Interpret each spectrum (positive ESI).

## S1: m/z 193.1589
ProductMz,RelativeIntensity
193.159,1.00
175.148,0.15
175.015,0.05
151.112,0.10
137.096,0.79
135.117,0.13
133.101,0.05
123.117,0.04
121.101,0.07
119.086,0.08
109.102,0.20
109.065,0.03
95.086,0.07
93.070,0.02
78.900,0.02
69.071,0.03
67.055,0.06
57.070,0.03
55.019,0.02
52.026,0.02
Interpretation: Likely formula C13H20O ([M+H]+, ion C13H21O+). Retention time: 395 s.
Possible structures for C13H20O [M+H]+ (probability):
  Ionone, CC(=O)C=CC1C(C)=CCCC1(C)C 0.42
  3,5,5-trimethyl-6-(2-methylprop-1-enyl)cyclohex-3-en-1-one, CC(C)=CC1C(=O)CC(C)=CC1(C)C 0.04
  none of these 0.54
Assigned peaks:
  57.070 C4H9+
  67.055 C5H7+
  95.086 C7H11+ loss of C6H10O
  109.102 C8H13+ loss of C5H8O
  119.086 C9H11+ loss of C4H10O
  121.101 C9H13+ loss of C4H8O
  123.117 C9H15+ loss of C4H6O
  133.101 C10H13+ loss of C3H8O
  135.117 C10H15+ loss of C3H6O
  137.096 C9H13O+ loss of C4H8
  151.112 C10H15O+ loss of C3H6
  175.148 C13H19+ loss of H2O
  193.159 precursor

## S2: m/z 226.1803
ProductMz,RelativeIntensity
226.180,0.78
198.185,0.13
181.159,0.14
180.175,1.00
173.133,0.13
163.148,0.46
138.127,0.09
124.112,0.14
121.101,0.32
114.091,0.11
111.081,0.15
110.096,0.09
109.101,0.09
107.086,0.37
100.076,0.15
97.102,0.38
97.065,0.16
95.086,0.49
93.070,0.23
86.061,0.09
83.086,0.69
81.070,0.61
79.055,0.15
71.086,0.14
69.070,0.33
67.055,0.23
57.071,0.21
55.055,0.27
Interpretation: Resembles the [M+H-H2O]+ spectrum of FA 13:1;O2 (m/z 227.1642); the precursor differs by +HN -O. That gives C13H24NO2+. Most simply O replaced by NH (such as acid to amide), position undetermined. The scaffold is a hypothesis. Retention time: 406 s.
Assigned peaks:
  55.055 C4H7+
  57.071 C4H9+
  67.055 C5H7+
  69.070 C5H9+
  71.086 C5H11+
  79.055 C6H7+
  81.070 C6H9+
  83.086 C6H11+
  93.070 C7H9+
  95.086 C7H11+
  97.065 C6H9O+
  97.102 C7H13+
  100.076 C5H10NO+
  107.086 C8H11+
  109.101 C8H13+
  110.096 C7H12N+
  111.081 C7H11O+
  114.091 C6H12NO+
  121.101 C9H13+
  124.112 C8H14N+
  138.127 C9H16N+ loss of C4H8O2
  163.148 C12H19+ loss of CH5NO2
  180.175 C12H22N+ loss of CH2O2
  181.159 C12H21O+ loss of CH3NO
  226.180 precursor

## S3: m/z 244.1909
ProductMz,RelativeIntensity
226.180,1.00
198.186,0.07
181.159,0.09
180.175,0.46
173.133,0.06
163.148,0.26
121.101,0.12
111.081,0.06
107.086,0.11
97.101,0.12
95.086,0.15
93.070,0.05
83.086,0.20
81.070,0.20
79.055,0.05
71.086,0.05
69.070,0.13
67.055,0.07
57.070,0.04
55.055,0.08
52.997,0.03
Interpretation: Likely formula C13H25NO3 ([M+H]+, ion C13H26NO3+). Class: Fatty Acyls. Retention time: 406 s.
Possible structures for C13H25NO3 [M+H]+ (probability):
  13-amino-13-oxotridecanoic acid, NC(=O)CCCCCCCCCCCC(=O)O (in silico) 0.21
  none of these 0.79
Assigned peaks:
  55.055 C4H7+
  57.070 C4H9+
  67.055 C5H7+
  69.070 C5H9+
  71.086 C5H11+
  79.055 C6H7+
  81.070 C6H9+
  83.086 C6H11+
  93.070 C7H9+
  95.086 C7H11+
  97.101 C7H13+
  107.086 C8H11+
  111.081 C7H11O+
  121.101 C9H13+
  163.148 C12H19+ loss of CH7NO3
  173.133 C13H17+ loss of H9NO3
  180.175 C12H22N+ loss of CH2O2 + H2O
  181.159 C12H21O+ loss of CH5NO2
  198.186 C12H24NO+ loss of CH2O2
  226.180 C13H24NO2+ loss of H2O

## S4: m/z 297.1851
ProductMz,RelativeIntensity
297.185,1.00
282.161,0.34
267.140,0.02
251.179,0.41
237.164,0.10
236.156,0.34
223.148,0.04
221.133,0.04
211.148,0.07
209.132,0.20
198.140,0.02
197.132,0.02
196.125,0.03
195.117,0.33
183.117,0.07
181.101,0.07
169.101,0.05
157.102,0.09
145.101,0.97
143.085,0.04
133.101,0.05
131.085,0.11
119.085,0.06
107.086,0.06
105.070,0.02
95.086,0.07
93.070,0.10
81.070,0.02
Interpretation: The ion is C20H25O2+. Retention time: 436 s.
Assigned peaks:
  93.070 C7H9+
  95.086 C7H11+
  107.086 C8H11+
  119.085 C9H11+
  131.085 C10H11+
  133.101 C10H13+
  145.101 C11H13+
  157.102 C12H13+
  169.101 C13H13+
  181.101 C14H13+
  183.117 C14H15+
  195.117 C15H15+
  209.132 C16H17+ loss of C4H8O2
  211.148 C16H19+ loss of C4H6O2
  221.133 C17H17+ loss of C3H8O2
  223.148 C17H19+ loss of C3H6O2
  236.156 C18H20+•
  237.164 C18H21+ loss of C2H4O2
  251.179 C19H23+ loss of CH2O2
  282.161 C19H22O2+•
  297.185 precursor

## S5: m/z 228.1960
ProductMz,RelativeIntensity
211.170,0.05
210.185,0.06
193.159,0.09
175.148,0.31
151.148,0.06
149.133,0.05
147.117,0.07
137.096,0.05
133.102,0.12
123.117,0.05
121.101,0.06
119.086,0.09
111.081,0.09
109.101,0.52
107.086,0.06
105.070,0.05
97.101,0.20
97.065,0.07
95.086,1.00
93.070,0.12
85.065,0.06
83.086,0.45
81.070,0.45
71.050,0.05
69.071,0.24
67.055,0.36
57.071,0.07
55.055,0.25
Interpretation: The ion is C13H26NO2+. Class: Fatty Acyls. Retention time: 452 s.
Assigned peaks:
  55.055 C4H7+
  57.071 C4H9+
  67.055 C5H7+
  69.071 C5H9+
  71.050 C4H7O+
  81.070 C6H9+
  83.086 C6H11+
  85.065 C5H9O+
  93.070 C7H9+
  95.086 C7H11+
  97.065 C6H9O+
  97.101 C7H13+
  105.070 C8H9+
  107.086 C8H11+
  109.101 C8H13+
  111.081 C7H11O+
  119.086 C9H11+
  121.101 C9H13+
  123.117 C9H15+
  133.102 C10H13+ loss of C3H13NO2
  147.117 C11H15+ loss of C2H11NO2
  149.133 C11H17+ loss of C2H9NO2
  151.148 C11H19+ loss of C2H7NO2
  175.148 C13H19+ loss of 2 H2O + NH3
  193.159 C13H21O+ loss of H2O + NH3
  210.185 C13H24NO+ loss of H2O
  211.170 C13H23O2+ loss of NH3

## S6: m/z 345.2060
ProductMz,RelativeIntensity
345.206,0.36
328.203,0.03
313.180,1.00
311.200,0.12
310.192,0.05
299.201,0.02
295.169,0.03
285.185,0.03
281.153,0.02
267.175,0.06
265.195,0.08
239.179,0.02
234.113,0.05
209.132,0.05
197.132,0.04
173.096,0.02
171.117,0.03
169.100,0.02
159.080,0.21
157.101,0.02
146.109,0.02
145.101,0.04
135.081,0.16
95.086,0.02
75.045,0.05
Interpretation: The ion is C21H29O4+. Retention time: 454 s.
Possible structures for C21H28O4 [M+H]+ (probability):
  C=C1C(=O)C23CCC4C5(C)CCCC4(OC5=O)C2(C)CCC1(OC)C3 0.07
  COC(C)(C)c1ccc2c(c1)C(=O)CC1C(C)(C(=O)O)CCCC21C (in silico) 0.04
  none of these 0.89
Assigned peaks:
  75.045 C3H7O2+
  135.081 C9H11O+
  145.101 C11H13+
  159.080 C11H11O+
  209.132 C16H17+
  265.195 C20H25+ loss of CH4O4
  267.175 C19H23O+ loss of C2H6O3
  313.180 C20H25O3+ loss of CH4O
  345.206 precursor

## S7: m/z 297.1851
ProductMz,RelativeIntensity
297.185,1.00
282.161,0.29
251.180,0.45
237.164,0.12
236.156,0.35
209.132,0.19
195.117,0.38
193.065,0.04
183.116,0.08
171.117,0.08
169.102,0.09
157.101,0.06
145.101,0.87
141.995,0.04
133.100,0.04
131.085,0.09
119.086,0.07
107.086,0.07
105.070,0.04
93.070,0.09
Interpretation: The ion is C20H25O2+. Class: Prenol lipids. Retention time: 474 s.
Assigned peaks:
  93.070 C7H9+
  105.070 C8H9+
  107.086 C8H11+
  119.086 C9H11+
  131.085 C10H11+
  133.100 C10H13+
  145.101 C11H13+
  157.101 C12H13+
  169.102 C13H13+
  171.117 C13H15+
  195.117 C15H15+
  209.132 C16H17+ loss of C4H8O2
  236.156 C18H20+•
  237.164 C18H21+ loss of C2H4O2
  251.180 C19H23+ loss of CH2O2
  282.161 C19H22O2+•
  297.185 precursor

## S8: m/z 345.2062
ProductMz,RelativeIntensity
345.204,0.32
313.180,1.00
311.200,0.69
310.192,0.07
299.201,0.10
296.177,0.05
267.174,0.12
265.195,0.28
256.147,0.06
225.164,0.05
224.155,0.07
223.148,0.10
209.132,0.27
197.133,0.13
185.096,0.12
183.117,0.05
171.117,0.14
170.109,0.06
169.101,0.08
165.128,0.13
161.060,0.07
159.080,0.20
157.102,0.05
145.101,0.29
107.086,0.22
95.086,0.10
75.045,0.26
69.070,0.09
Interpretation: The ion is C21H29O4+. Retention time: 479 s.
Assigned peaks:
  69.070 C5H9+
  75.045 C3H7O2+
  95.086 C7H11+
  107.086 C8H11+
  145.101 C11H13+
  157.102 C12H13+
  159.080 C11H11O+
  161.060 C10H9O2+
  165.128 C11H17O+
  169.101 C13H13+
  171.117 C13H15+
  183.117 C14H15+
  185.096 C13H13O+
  197.133 C15H17+
  209.132 C16H17+
  223.148 C17H19+
  225.164 C17H21+
  265.195 C20H25+ loss of CH4O4
  267.174 C19H23O+ loss of C2H6O3
  299.201 C20H27O2+ loss of CH2O2
  313.180 C20H25O3+ loss of CH4O
  345.204 precursor

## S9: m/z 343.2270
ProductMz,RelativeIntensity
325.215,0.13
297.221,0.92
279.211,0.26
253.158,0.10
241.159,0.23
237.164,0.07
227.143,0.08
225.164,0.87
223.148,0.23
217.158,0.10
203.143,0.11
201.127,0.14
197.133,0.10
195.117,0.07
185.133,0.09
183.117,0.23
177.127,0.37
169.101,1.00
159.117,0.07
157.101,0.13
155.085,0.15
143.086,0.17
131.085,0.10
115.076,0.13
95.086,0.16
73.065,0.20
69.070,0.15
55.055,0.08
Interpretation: The ion is C22H31O3+. Retention time: 482 s.
Assigned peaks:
  55.055 C4H7+
  69.070 C5H9+
  73.065 C4H9O+
  95.086 C7H11+
  115.076 C6H11O2+
  131.085 C10H11+
  143.086 C11H11+
  155.085 C12H11+
  157.101 C12H13+
  159.117 C12H15+
  169.101 C13H13+
  177.127 C12H17O+
  183.117 C14H15+
  185.133 C14H17+
  195.117 C15H15+
  197.133 C15H17+
  201.127 C14H17O+
  203.143 C14H19O+
  217.158 C15H21O+
  223.148 C17H19+
  225.164 C17H21+
  227.143 C16H19O+
  237.164 C18H21+
  241.159 C17H21O+
  279.211 C21H27+ loss of CH2O2 + H2O
  297.221 C21H29O+ loss of CH2O2

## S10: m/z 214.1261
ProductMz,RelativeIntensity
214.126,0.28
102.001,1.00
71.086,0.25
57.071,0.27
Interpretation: C11H19NOS, seen as [M+H]+; assigned to Octhilinone, CCCCCCCCn1sccc1=O. Retention time: 526 s.
Possible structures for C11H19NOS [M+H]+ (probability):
  Octhilinone, CCCCCCCCn1sccc1=O 0.97
  none of these 0.03
Assigned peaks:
  57.071 C4H9+ from *CCCC
  71.086 C5H11+ from *CCCCC
  102.001 C3H4NOS+
  214.126 precursor

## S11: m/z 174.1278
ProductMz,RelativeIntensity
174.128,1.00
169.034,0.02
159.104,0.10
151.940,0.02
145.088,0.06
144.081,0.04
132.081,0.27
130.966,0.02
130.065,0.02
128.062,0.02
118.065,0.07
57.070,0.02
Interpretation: [M+H]+ of 2,2,4-Trimethyl-1,2-dihydroquinoline (C12H15N); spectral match. CC1=CC(C)(C)Nc2ccccc21. Retention time: 528 s.
Assigned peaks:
  118.065 C8H8N+ loss of C4H8
  132.081 C9H10N+ loss of C3H6
  144.081 C10H10N+ loss of C2H6
  145.088 C10H11N+•
  159.104 C11H13N+•
  174.128 precursor

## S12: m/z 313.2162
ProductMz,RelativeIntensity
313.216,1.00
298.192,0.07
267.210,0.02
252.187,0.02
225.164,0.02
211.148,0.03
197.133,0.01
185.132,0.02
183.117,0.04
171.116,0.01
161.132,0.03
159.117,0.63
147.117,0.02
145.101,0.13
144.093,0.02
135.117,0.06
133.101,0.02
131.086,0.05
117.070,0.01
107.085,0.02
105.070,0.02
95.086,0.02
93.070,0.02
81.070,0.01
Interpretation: The ion is C21H29O2+. Retention time: 550 s.
Assigned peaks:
  131.086 C10H11+
  135.117 C10H15+
  145.101 C11H13+
  159.117 C12H15+
  161.132 C12H17+
  183.117 C14H15+
  211.148 C16H19+
  298.192 C20H26O2+•
  313.216 precursor

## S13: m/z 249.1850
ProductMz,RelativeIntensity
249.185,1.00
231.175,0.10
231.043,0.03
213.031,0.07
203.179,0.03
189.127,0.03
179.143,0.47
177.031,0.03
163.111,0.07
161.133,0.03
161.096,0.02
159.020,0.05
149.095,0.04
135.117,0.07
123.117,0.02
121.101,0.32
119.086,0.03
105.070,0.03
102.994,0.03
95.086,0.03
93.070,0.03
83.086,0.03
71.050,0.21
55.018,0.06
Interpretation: The ion is C16H25O2+. Retention time: 569 s.
Assigned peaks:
  55.018 C3H3O+
  71.050 C4H7O+
  83.086 C6H11+
  93.070 C7H9+
  95.086 C7H11+
  105.070 C8H9+
  119.086 C9H11+
  121.101 C9H13+
  123.117 C9H15+
  135.117 C10H15+
  161.096 C11H13O+ loss of C5H12O
  161.133 C12H17+ loss of C4H8O2
  163.111 C11H15O+ loss of C5H10O
  179.143 C12H19O+ loss of C4H6O
  189.127 C13H17O+ loss of C3H8O
  231.175 C16H23O+ loss of H2O
  249.185 precursor

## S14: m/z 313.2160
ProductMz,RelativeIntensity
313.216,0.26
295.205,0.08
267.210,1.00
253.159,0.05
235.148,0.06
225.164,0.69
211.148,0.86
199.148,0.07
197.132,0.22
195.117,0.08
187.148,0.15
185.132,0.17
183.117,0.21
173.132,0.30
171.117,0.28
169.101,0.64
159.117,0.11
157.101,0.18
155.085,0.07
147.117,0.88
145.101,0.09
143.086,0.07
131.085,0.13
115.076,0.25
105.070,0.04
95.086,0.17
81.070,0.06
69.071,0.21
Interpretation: The ion is C21H29O2+. Class: Prenol lipids. Retention time: 570 s.
Assigned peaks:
  69.071 C5H9+
  81.070 C6H9+
  95.086 C7H11+
  105.070 C8H9+
  115.076 C6H11O2+
  131.085 C10H11+
  143.086 C11H11+
  145.101 C11H13+
  147.117 C11H15+
  155.085 C12H11+
  157.101 C12H13+
  159.117 C12H15+
  169.101 C13H13+
  171.117 C13H15+
  173.132 C13H17+
  183.117 C14H15+
  185.132 C14H17+
  187.148 C14H19+
  195.117 C15H15+
  197.132 C15H17+
  199.148 C15H19+
  211.148 C16H19+
  225.164 C17H21+ loss of C4H8O2
  235.148 C18H19+ loss of C3H10O2
  253.159 C18H21O+ loss of C3H8O
  267.210 C20H27+ loss of CH2O2
  295.205 C21H27O+ loss of H2O
  313.216 precursor

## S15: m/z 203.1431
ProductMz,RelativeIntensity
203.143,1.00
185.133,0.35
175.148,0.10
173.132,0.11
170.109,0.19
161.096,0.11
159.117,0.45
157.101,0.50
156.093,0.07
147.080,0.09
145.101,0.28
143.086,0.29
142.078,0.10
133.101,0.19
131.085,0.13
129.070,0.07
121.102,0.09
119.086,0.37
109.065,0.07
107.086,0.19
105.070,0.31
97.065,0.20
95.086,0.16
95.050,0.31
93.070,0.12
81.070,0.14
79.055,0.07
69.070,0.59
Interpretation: The ion is C14H19O+. Retention time: 580 s.
Assigned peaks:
  69.070 C5H9+
  79.055 C6H7+
  81.070 C6H9+
  93.070 C7H9+
  95.050 C6H7O+
  95.086 C7H11+
  97.065 C6H9O+
  105.070 C8H9+ loss of C6H10O
  107.086 C8H11+ loss of C6H8O
  109.065 C7H9O+ loss of C7H10
  119.086 C9H11+ loss of C5H8O
  121.102 C9H13+ loss of C5H6O
  129.070 C10H9+ loss of C4H10O
  131.085 C10H11+ loss of C4H8O
  133.101 C10H13+ loss of C4H6O
  142.078 C11H10+•
  143.086 C11H11+ loss of C3H8O
  145.101 C11H13+ loss of C3H6O
  147.080 C10H11O+ loss of C4H8
  156.093 C12H12+•
  157.101 C12H13+ loss of C2H6O
  159.117 C12H15+ loss of C2H4O
  161.096 C11H13O+ loss of C3H6
  170.109 C13H14+•
  173.132 C13H17+ loss of CH2O
  175.148 C13H19+ loss of CO
  185.133 C14H17+ loss of H2O
  203.143 precursor

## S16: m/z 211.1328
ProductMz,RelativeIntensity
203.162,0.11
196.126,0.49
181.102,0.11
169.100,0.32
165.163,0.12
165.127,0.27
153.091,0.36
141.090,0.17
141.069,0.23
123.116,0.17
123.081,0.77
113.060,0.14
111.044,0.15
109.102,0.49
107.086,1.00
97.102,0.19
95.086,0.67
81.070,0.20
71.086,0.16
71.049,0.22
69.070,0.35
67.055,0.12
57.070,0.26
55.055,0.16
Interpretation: The ion is C12H19O3+. Retention time: 582 s.
Assigned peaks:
  55.055 C4H7+
  57.070 C4H9+
  67.055 C5H7+
  69.070 C5H9+
  71.049 C4H7O+
  71.086 C5H11+
  81.070 C6H9+
  95.086 C7H11+
  97.102 C7H13+
  107.086 C8H11+
  109.102 C8H13+
  111.044 C6H7O2+
  113.060 C6H9O2+ loss of C6H10O
  123.081 C8H11O+ loss of C4H8O2
  123.116 C9H15+ loss of C3H4O3
  141.069 C11H9+ loss of CH10O3
  153.091 C9H13O2+ loss of C3H6O
  165.127 C11H17O+ loss of CH2O2

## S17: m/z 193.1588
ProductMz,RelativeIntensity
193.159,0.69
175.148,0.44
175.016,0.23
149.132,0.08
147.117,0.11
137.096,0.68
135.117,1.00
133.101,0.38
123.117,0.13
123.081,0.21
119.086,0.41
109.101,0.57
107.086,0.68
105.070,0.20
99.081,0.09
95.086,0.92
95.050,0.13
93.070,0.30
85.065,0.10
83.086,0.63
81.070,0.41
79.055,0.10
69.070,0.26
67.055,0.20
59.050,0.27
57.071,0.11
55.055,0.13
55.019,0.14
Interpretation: Likely formula C13H20O ([M+H]+, ion C13H21O+). Retention time: 587 s.
Possible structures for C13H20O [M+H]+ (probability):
  beta-ionone, CC(=O)C=CC1=C(C)CCCC1(C)C 0.29
  2-methyl-3-(2,6,6-trimethylcyclohex-2-en-1-yl)prop-2-enal, CC(C=O)=CC1C(C)=CCCC1(C)C 0.04
  3a,6-dimethyl-6a-propan-2-yl-3,4-dihydro-1H-pentalen-2-one, CC1=CCC2(C)CC(=O)CC12C(C)C 0.04
  CC(C)=C1CCC2(C)CC(=O)CC12C 0.03
  none of these 0.60
Assigned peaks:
  55.019 C3H3O+
  55.055 C4H7+
  57.071 C4H9+
  59.050 C3H7O+
  67.055 C5H7+
  69.070 C5H9+
  79.055 C6H7+
  81.070 C6H9+
  83.086 C6H11+
  85.065 C5H9O+
  93.070 C7H9+
  95.050 C6H7O+ loss of C7H14
  95.086 C7H11+ loss of C6H10O
  99.081 C6H11O+ loss of C7H10
  105.070 C8H9+ loss of C5H12O
  107.086 C8H11+ loss of C5H10O
  109.101 C8H13+ loss of C5H8O
  119.086 C9H11+ loss of C4H10O
  123.081 C8H11O+ loss of C5H10
  123.117 C9H15+ loss of C4H6O
  133.101 C10H13+ loss of C3H8O
  135.117 C10H15+ loss of C3H6O
  137.096 C9H13O+ loss of C4H8
  147.117 C11H15+ loss of C2H6O
  149.132 C11H17+ loss of C2H4O
  175.148 C13H19+ loss of H2O
  193.159 precursor

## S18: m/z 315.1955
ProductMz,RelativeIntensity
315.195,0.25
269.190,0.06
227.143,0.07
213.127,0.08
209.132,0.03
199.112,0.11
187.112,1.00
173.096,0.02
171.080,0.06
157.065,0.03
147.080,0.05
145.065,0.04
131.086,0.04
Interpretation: [M+H]+, C20H26O3, CC(C)c1ccc2c(c1)C(=O)CC1C(C)(C(=O)O)CCCC21C, 1,4a-dimethyl-9-oxo-7-propan-2-yl-3,4,10,10a-tetrahydro-2H-phenanthrene-1-carboxylic acid [level 2]. Retention time: 587 s.
Assigned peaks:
  131.086 C10H11+
  145.065 C10H9O+
  147.080 C10H11O+
  171.080 C12H11O+
  173.096 C12H13O+
  187.112 C13H15O+
  199.112 C14H15O+
  209.132 C16H17+
  213.127 C15H17O+
  227.143 C16H19O+ loss of C4H8O2
  269.190 C19H25O+ loss of CH2O2
  315.195 precursor

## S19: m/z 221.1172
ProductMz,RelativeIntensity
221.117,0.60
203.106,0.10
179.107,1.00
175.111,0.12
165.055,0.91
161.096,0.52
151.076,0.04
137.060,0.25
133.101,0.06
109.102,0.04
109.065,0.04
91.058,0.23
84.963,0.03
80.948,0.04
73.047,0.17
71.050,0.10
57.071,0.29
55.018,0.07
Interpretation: The ion is C13H17O3+. Retention time: 602 s.
Assigned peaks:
  55.018 C3H3O+
  57.071 C4H9+
  71.050 C4H7O+
  133.101 C10H13+ loss of C3H4O3
  137.060 C8H9O2+ loss of C5H8O
  161.096 C11H13O+ loss of C2H4O2
  165.055 C9H9O3+ loss of C4H8
  179.107 C11H15O2+ loss of C2H2O
  203.106 C13H15O2+ loss of H2O
  221.117 precursor

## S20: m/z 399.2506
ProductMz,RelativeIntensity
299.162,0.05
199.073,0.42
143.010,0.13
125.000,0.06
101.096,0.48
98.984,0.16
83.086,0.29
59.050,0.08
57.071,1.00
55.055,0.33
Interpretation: Tri(butoxyethyl)phosphate, C18H39O7P, [M+H]+, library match (level 2). SMILES CCCCOCCOP(=O)(OCCOCCCC)OCCOCCCC. Belongs to Organic acids and derivatives > Organic phosphoric acids and derivatives. Retention time: 604 s.
Assigned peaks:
  55.055 C4H7+
  57.071 C4H9+
  59.050 C3H7O+
  83.086 C6H11+
  98.984 H4O4P+
  101.096 C6H13O+
  125.000 C2H6O4P+
  143.010 C2H8O5P+
  199.073 C6H16O5P+
  299.162 C12H28O6P+

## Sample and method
MS platform: Q Exactive HF
This injection: run type: blank
Study: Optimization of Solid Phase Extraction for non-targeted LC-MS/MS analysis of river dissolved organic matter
